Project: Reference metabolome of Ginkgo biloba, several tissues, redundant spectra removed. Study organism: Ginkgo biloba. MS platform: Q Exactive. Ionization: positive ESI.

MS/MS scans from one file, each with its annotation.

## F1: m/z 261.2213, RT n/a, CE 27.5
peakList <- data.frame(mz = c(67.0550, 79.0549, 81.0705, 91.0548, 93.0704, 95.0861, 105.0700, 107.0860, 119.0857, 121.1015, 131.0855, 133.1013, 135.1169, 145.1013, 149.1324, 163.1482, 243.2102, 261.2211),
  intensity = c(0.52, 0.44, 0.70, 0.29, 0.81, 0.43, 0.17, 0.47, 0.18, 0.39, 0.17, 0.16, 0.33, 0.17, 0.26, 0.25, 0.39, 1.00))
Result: The ion is C18H29O+.
Assigned peaks: 67.0550 C5H7+ | 79.0549 C6H7+ | 81.0705 C6H9+ | 91.0548 C7H7+ | 93.0704 C7H9+ | 95.0861 C7H11+ | 105.0700 C8H9+ | 107.0860 C8H11+ | 119.0857 C9H11+ | 121.1015 C9H13+ | 131.0855 C10H11+ | 133.1013 C10H13+ | 135.1169 C10H15+ | 145.1013 C11H13+ | 149.1324 C11H17+ | 163.1482 C12H19+ | 243.2102 C18H27+ | 261.2211 C18H29O+ (precursor)

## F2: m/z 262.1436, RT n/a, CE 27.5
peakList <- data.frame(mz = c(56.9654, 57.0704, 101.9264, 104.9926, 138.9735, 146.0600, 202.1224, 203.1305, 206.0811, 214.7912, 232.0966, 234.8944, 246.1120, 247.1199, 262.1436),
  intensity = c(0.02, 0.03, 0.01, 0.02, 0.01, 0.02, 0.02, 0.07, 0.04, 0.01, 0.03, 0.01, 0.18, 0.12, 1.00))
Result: Ion C15H20NO3+, likely [M+H]+ of C15H19NO3; structure open. Class: Benzoxazoles.
Assigned peaks: 57.0704 C4H9+ | 146.0600 C9H8NO+ | 202.1224 C13H16NO+ | 203.1305 C13H17NO+• | 206.0811 C11H12NO3+ | 232.0966 C13H14NO3+ | 246.1120 C14H16NO3+ | 247.1199 C14H17NO3+• | 262.1436 C15H20NO3+ (precursor)

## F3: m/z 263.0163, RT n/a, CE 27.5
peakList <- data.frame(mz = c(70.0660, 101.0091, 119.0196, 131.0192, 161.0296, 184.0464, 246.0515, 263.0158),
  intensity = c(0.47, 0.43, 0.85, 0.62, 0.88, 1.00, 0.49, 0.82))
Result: Not annotated.

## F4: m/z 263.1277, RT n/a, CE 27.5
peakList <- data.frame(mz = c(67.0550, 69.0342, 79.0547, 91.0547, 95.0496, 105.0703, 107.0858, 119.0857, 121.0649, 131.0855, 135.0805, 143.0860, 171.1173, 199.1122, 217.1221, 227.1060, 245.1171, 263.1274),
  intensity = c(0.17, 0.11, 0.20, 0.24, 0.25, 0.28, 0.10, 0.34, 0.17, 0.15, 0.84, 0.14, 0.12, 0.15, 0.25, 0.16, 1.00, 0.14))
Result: The ion is C15H19O4+.
Assigned peaks: 67.0550 C5H7+ | 69.0342 C4H5O+ | 79.0547 C6H7+ | 91.0547 C7H7+ | 95.0496 C6H7O+ | 105.0703 C8H9+ | 107.0858 C8H11+ | 119.0857 C9H11+ | 121.0649 C8H9O+ | 131.0855 C10H11+ | 135.0805 C9H11O+ | 143.0860 C11H11+ | 171.1173 C13H15+ | 199.1122 C14H15O+ | 217.1221 C14H17O2+ | 227.1060 C15H15O2+ | 245.1171 C15H17O3+ | 263.1274 C15H19O4+ (precursor)

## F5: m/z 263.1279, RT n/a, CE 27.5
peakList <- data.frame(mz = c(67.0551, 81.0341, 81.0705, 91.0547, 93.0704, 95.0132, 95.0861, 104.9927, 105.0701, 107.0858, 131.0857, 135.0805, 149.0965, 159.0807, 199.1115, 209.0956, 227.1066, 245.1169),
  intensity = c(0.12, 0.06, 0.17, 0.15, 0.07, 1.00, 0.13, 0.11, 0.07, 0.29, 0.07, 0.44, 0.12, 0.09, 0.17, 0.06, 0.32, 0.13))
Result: The ion is C15H19O4+.
Assigned peaks: 67.0551 C5H7+ | 81.0341 C5H5O+ | 81.0705 C6H9+ | 91.0547 C7H7+ | 93.0704 C7H9+ | 95.0132 C5H3O2+ | 95.0861 C7H11+ | 105.0701 C8H9+ | 107.0858 C8H11+ | 131.0857 C10H11+ | 135.0805 C9H11O+ | 149.0965 C10H13O+ | 159.0807 C11H11O+ | 199.1115 C14H15O+ | 209.0956 C15H13O+ | 227.1066 C15H15O2+ | 245.1169 C15H17O3+
